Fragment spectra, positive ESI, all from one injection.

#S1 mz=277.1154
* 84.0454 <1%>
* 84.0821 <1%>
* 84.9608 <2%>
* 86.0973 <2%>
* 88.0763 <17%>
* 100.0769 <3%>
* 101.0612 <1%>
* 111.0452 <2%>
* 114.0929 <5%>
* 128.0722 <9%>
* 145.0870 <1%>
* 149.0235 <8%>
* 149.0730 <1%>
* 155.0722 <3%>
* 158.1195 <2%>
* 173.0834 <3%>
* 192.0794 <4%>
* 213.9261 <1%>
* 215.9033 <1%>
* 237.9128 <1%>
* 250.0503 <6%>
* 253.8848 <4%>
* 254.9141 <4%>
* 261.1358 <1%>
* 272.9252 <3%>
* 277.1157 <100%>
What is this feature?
Composition C12H18N2NaO4+; not identified further. Another ion of the same compound would help confirm this. Eluted at 1.1 min.
Peak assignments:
  84.0454 C4H6NO+
  84.0821 C5H10N+
  86.0973 C5H12N+
  88.0763 C4H10NO+
  100.0769 C5H10NO+
  101.0612 C5H9O2+
  111.0452 C6H7O2+
  114.0929 C6H12NO+
  128.0722 C6H10NO2+
  145.0870 C7H13O3+
  149.0235 C8H5O3+
  158.1195 C8H16NO2+
  277.1157 precursor

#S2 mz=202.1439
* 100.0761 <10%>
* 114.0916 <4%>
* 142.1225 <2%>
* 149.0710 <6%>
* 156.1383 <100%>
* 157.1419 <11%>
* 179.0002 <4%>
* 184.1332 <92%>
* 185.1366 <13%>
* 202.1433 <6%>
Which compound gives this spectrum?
Likely formula C10H19NO3 ([M+H]+, ion C10H20NO3+). Likely class: Fatty Acyls. Eluted at 2.6 min.
Structure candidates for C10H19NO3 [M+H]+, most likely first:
  7% 5-oxo-5-(pentylamino)pentanoic acid, CCCCCNC(=O)CCCC(=O)O
  4% 5-(3-methylbutylamino)-5-oxopentanoic acid, CC(C)CCNC(=O)CCCC(=O)O
  89% other
Peak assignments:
  100.0761 C5H10NO+
  156.1383 C9H18NO+
  184.1332 C10H18NO2+
  202.1433 precursor

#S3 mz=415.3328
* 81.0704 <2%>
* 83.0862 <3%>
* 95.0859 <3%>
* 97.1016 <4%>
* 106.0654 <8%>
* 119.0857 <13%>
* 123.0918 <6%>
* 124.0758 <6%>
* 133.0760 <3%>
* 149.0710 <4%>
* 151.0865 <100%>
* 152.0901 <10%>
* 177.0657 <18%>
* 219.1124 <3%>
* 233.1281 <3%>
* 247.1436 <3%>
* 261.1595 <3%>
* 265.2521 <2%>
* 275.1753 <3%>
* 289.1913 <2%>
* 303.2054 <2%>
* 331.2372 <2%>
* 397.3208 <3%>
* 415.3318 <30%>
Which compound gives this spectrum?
Likely formula C26H42N2O2 ([M+H]+, ion C26H43N2O2+). Likely class: Benzene and substituted derivatives. Eluted at 8.2 min.
Peak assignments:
  97.1016 C7H13+
  106.0654 C7H8N+
  119.0857 C9H11+
  123.0918 C7H11N2+
  124.0758 C7H10NO+
  151.0865 C8H11N2O+
  177.0657 C9H9N2O2+
  415.3318 precursor

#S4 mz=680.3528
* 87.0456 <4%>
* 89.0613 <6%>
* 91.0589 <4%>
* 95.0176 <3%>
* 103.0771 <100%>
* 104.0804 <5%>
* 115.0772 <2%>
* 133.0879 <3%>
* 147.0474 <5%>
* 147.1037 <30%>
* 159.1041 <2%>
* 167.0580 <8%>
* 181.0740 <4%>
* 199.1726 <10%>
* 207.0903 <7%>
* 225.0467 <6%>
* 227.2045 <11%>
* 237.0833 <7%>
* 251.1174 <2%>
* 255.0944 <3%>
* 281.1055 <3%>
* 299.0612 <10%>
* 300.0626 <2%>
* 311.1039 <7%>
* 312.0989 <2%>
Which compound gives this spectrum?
Formula C39H43F2N7O2 ([M+H]+), rings plus double bonds: 21. No structure assigned. Eluted at 9.4 min.
Peak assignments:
  103.0771 C5H11O2+
  147.0474 C4H5F2N4+
  147.1037 C5H12FN4+
  167.0580 C6H7N4O2+

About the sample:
Sample origin: Homo sapiens
Instrument: Q Exactive
Study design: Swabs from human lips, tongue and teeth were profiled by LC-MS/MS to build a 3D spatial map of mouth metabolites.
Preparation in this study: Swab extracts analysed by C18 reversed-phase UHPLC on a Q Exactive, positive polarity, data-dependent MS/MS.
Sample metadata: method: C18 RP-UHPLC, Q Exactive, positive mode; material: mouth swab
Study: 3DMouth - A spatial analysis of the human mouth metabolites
